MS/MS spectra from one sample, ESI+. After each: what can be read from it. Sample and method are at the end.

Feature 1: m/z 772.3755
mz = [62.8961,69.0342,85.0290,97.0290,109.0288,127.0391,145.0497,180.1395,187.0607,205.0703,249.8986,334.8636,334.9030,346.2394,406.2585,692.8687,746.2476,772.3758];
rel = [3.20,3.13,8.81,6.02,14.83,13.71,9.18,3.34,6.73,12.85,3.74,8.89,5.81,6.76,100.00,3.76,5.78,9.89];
ion = ["","","C4H5O2+","C5H5O2+","C6H5O2+","C6H7O3+","C6H9O4+","","C8H11O5+","C8H13O6+","","","","C21H32NO3+","C23H36NO5+","","","precursor"]
Interpretation: Likely formula C37H57NO16 ([M+H]+, ion C37H58NO16+). Confidence 0.90. Elutes at 269 s.

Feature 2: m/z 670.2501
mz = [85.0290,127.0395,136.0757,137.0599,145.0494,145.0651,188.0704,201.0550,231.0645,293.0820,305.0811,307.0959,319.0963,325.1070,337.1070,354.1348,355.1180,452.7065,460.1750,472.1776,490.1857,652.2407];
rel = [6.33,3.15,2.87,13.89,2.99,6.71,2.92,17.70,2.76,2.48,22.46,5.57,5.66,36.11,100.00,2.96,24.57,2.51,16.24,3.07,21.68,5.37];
ion = ["C4H5O2+","","","C8H9O2+","","C10H9O+","","C12H9O3+","","","C19H13O4+","C19H15O4+","C20H15O4+","C19H17O5+","C20H17O5+","","C20H19O6+","","C27H26NO6+","","C28H28NO7+","C34H38NO12+ (H2O lost)"]
Interpretation: Likely formula C34H39NO13 ([M+H]+, ion C34H40NO13+). Class: 2-arylbenzofuran flavonoids. Confidence 0.92. Elutes at 270 s.

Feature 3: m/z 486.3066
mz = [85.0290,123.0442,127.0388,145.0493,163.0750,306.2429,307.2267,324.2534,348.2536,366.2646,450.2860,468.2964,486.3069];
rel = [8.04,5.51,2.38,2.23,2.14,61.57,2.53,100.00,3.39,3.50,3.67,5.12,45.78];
ion = ["C4H5O2+","C7H7O2+","","","","C19H32NO2+","","C19H34NO3+","","","","C25H42NO7+ (H2O lost)","precursor"]
Interpretation: Likely formula C25H43NO8 ([M+H]+, ion C25H44NO8+). Confidence 0.99. Elutes at 270 s.

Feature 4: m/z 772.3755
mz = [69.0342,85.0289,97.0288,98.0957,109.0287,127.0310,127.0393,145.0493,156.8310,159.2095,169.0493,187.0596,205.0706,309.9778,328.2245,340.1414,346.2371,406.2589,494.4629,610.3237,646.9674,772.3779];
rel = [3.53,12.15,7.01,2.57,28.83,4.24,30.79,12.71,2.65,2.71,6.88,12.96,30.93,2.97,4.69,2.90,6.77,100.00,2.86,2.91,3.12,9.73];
ion = ["","C4H5O2+","C5H5O2+","","C6H5O2+","","C6H7O3+","C6H9O4+","","","C8H9O4+","C8H11O5+","C8H13O6+","","","","C21H32NO3+","C23H36NO5+","","","","precursor"]
Interpretation: Likely formula C37H57NO16 ([M+H]+, ion C37H58NO16+). Confidence 0.91. Elutes at 270 s.

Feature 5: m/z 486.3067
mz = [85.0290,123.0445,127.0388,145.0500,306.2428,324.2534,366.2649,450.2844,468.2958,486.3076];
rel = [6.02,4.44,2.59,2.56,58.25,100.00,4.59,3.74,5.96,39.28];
ion = ["C4H5O2+","C7H7O2+","","","C19H32NO2+","C19H34NO3+","C21H36NO4+","","C25H42NO7+ (H2O lost)","precursor"]
Interpretation: Likely formula C25H43NO8 ([M+H]+, ion C25H44NO8+). Confidence 0.99. Elutes at 271 s.

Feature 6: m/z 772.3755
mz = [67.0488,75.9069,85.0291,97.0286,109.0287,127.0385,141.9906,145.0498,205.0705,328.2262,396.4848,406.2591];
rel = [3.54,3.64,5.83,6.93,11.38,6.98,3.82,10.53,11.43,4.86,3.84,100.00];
ion = ["","","C4H5O2+","C5H5O2+","C6H5O2+","C6H7O3+","","C6H9O4+","C8H13O6+","C21H30NO2+","","C23H36NO5+"]
Interpretation: Ion formula C37H58NO16+; adduct and structure open. Confidence 0.96. Elutes at 271 s.

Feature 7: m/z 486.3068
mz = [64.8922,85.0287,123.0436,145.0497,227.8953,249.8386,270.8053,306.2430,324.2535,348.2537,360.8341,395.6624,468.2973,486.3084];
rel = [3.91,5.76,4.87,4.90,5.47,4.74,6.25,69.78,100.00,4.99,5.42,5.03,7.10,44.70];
ion = ["","C4H5O2+","C7H7O2+","C6H9O4+","","","","C19H32NO2+","C19H34NO3+","C21H34NO3+","","","C25H42NO7+ (H2O lost)","precursor"]
Interpretation: Likely formula C25H43NO8 ([M+H]+, ion C25H44NO8+). Confidence 0.97. Elutes at 272 s.

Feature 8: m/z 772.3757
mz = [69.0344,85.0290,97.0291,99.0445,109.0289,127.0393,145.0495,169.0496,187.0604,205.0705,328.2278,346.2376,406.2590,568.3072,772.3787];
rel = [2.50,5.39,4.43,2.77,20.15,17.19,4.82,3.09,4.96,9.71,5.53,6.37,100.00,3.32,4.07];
ion = ["","C4H5O2+","C5H5O2+","","C6H5O2+","C6H7O3+","C6H9O4+","","C8H11O5+","C8H13O6+","C21H30NO2+","C21H32NO3+","C23H36NO5+","","precursor"]
Interpretation: Likely formula C37H57NO16 ([M+H]+, ion C37H58NO16+). Confidence 0.92. Elutes at 272 s.

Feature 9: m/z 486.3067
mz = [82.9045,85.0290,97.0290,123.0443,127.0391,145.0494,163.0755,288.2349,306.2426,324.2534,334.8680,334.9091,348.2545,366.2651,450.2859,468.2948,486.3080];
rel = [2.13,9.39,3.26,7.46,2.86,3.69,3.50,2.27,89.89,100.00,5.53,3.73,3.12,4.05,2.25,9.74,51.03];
ion = ["","C4H5O2+","","C7H7O2+","","","","","C19H32NO2+","C19H34NO3+","","","","C21H36NO4+","","C25H42NO7+ (H2O lost)","precursor"]
Interpretation: Likely formula C25H43NO8 ([M+H]+, ion C25H44NO8+). Confidence 0.99. Elutes at 273 s.

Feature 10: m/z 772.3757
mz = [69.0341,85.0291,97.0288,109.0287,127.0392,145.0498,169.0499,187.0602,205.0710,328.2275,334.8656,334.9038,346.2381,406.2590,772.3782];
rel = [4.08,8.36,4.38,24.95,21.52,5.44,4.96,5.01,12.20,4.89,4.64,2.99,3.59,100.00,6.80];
ion = ["C4H5O+","C4H5O2+","C5H5O2+","C6H5O2+","C6H7O3+","C6H9O4+","C8H9O4+","C8H11O5+","C8H13O6+","C21H30NO2+","","","","C23H36NO5+","precursor"]
Interpretation: Ion formula C37H58NO16+; adduct and structure open. Confidence 0.96. Elutes at 273 s.

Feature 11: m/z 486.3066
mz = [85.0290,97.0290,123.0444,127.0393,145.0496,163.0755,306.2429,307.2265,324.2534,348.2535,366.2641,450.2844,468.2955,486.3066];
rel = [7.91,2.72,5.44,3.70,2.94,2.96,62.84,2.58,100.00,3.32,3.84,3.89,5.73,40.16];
ion = ["C4H5O2+","","C7H7O2+","","","","C19H32NO2+","","C19H34NO3+","","","","C25H42NO7+ (H2O lost)","precursor"]
Interpretation: Likely formula C25H43NO8 ([M+H]+, ion C25H44NO8+). Confidence 0.99. Elutes at 274 s.

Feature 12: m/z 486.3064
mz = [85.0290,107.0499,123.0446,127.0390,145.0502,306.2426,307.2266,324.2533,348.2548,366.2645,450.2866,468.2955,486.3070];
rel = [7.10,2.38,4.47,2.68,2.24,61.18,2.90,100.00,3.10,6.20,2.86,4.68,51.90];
ion = ["C4H5O2+","","C7H7O2+","","","C19H32NO2+","","C19H34NO3+","","C21H36NO4+","","C25H42NO7+ (H2O lost)","precursor"]
Interpretation: Likely formula C25H43NO8 ([M+H]+, ion C25H44NO8+). Confidence 0.99. Elutes at 276 s.

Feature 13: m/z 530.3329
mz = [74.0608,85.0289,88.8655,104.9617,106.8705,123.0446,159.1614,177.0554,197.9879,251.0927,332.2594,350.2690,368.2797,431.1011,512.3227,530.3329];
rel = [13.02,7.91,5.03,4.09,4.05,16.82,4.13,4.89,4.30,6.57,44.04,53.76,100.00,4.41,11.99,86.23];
ion = ["C3H8NO+","C4H5O2+","","","","C7H7O2+","","C10H9O3+","C3H4NO9+","C13H15O5+","C21H34NO2+","C21H36NO3+","C21H38NO4+","","C27H46NO8+ (H2O lost)","precursor"]
Interpretation: Likely formula C27H47NO9 ([M+H]+, ion C27H48NO9+). Confidence 0.98. Elutes at 277 s.

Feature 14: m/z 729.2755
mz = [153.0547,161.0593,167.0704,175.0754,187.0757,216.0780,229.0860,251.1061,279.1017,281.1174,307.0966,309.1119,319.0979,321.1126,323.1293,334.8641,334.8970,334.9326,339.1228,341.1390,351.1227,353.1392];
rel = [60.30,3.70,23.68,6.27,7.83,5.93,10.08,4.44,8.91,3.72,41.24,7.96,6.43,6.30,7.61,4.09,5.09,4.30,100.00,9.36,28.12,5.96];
ion = ["C8H9O3+","","C9H11O3+","C11H11O2+","C12H11O2+","","C14H13O3+","C17H15O2+","C18H15O3+","","C19H15O4+","C19H17O4+","C20H15O4+","C20H17O4+","C20H19O4+","","","","C20H19O5+","C20H21O5+","C21H19O5+","C21H21O5+"]
Interpretation: Ion formula C37H45O15+; adduct and structure open. Confidence 0.92. Elutes at 280 s.

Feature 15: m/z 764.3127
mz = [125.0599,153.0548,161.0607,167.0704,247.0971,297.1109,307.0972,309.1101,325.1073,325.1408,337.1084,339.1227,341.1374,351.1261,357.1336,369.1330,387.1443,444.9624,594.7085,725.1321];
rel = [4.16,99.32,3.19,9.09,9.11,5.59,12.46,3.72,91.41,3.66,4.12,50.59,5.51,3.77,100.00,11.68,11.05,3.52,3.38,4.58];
ion = ["C7H9O2+","C8H9O3+","","C9H11O3+","C14H15O4+","C18H17O4+","C19H15O4+","","C19H17O5+","","C20H17O5+","C20H19O5+","C20H21O5+","","C20H21O6+","C21H21O6+","C21H23O7+","","",""]
Interpretation: Likely formula C37H46O16 ([M+NH4]+, ion C37H50NO16+). Confidence 0.98. Elutes at 280 s.
Candidates for C37H46O16 [M+NH4]+, with the chance of each: COc1cc(C(O)C(CO)Oc2c(OC)cc(C3Oc4c(OC)cc(C=CCO)cc4C3COC3OC(CO)C(O)C(O)C3O)cc2OC)ccc1O, p=13%; COc1cc(C(O)C(CO)Oc2c(OC)cc(C3Oc4c(OC)cc(C=CCO)cc4C3CO)cc2OC)ccc1OC1OC(CO)C(O)C(O)C1O (in silico), p=3%; not listed, p=84%

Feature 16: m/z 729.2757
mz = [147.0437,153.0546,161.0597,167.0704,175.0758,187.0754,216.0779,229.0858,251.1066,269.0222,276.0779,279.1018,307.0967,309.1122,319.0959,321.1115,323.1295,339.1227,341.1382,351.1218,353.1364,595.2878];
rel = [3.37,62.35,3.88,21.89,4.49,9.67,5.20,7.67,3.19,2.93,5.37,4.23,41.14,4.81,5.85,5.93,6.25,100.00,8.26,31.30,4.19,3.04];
ion = ["","C8H9O3+","","C9H11O3+","C11H11O2+","C12H11O2+","","C14H13O3+","","","","C18H15O3+","C19H15O4+","C19H17O4+","C20H15O4+","C20H17O4+","C20H19O4+","C20H19O5+","C20H21O5+","C21H19O5+","",""]
Interpretation: Ion formula C37H45O15+; adduct and structure open. Confidence 0.92. Elutes at 281 s.

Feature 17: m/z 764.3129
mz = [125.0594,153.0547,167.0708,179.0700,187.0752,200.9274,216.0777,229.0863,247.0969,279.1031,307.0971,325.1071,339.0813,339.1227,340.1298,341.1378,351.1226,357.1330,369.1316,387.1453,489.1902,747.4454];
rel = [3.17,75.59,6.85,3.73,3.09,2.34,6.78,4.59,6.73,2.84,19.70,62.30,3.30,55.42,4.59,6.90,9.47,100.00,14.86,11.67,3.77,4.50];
ion = ["","C8H9O3+","C9H11O3+","","","","","C14H13O3+","C14H15O4+","","C19H15O4+","C19H17O5+","","C20H19O5+","","C20H21O5+","C21H19O5+","C20H21O6+","","C21H23O7+","",""]
Interpretation: Likely formula C37H46O16 ([M+NH4]+, ion C37H50NO16+). Confidence 0.98. Elutes at 282 s.
Candidates for C37H46O16 [M+NH4]+, with the chance of each: COc1cc(C(O)C(CO)Oc2c(OC)cc(C3Oc4c(OC)cc(C=CCO)cc4C3COC3OC(CO)C(O)C(O)C3O)cc2OC)ccc1O, p=13%; COc1cc(C(O)C(CO)Oc2c(OC)cc(C3Oc4c(OC)cc(C=CCO)cc4C3CO)cc2OC)ccc1OC1OC(CO)C(O)C(O)C1O (in silico), p=3%; not listed, p=84%

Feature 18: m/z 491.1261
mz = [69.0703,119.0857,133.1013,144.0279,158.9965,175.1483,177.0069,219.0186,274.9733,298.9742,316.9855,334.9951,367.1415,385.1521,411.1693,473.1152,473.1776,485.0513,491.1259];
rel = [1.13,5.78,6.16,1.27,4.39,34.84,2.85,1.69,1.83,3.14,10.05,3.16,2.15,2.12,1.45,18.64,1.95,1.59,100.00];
ion = ["","C9H11+","C10H13+","","","","","","","","","","","C17H18FN8O2+","C19H20FN8O2+ (SO3 lost)","C19H18FN8O4S+ (H2O lost)","","","precursor"]
Interpretation: Formula only (level 4): ion C19H20FN8O5S+; adduct uncertain. Elutes at 282 s.

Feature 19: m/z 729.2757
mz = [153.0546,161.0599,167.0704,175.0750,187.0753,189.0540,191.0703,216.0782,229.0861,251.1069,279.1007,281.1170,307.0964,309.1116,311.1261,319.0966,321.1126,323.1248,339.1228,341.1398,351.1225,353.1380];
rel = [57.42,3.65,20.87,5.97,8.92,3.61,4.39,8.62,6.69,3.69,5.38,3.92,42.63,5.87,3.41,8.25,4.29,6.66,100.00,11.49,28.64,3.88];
ion = ["C8H9O3+","","C9H11O3+","C11H11O2+","C12H11O2+","","C11H11O3+","","C14H13O3+","","C18H15O3+","","C19H15O4+","C19H17O4+","","C20H15O4+","C20H17O4+","","C20H19O5+","C20H21O5+","C21H19O5+",""]
Interpretation: Ion formula C37H45O15+; adduct and structure open. Confidence 0.92. Elutes at 282 s.

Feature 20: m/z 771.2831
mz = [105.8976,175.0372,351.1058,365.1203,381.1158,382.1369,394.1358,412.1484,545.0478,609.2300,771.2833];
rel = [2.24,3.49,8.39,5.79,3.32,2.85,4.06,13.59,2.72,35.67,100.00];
ion = ["","C8H8NaO3+","C15H20NaO8+","C16H22NaO8+","C16H22NaO9+","","C30H18O+•","","","C31H38NaO11+","precursor"]
Interpretation: Likely formula C37H48O16 ([M+Na]+, ion C37H48NaO16+). Confidence 0.97. Elutes at 283 s.
Candidates for C37H48O16 [M+Na]+, with the chance of each: COc1cc(C(O)C(CO)Oc2c(OC)cc(C3Oc4c(OC)cc(CCCO)cc4C3CO)cc2OC)ccc1OC1OC(CO)C(O)C(O)C1O (in silico), p=13%; COc1cc(CC2COC(c3cc(OC)c(OC(CO)C(O)c4ccc(OC5OC(CO)C(O)C(O)C5O)c(OC)c4)c(OC)c3)C2CO)ccc1O (in silico), p=7%; not listed, p=80%

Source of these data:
Source: Althaea officinalis
MS platform: Orbitrap Fusion
Study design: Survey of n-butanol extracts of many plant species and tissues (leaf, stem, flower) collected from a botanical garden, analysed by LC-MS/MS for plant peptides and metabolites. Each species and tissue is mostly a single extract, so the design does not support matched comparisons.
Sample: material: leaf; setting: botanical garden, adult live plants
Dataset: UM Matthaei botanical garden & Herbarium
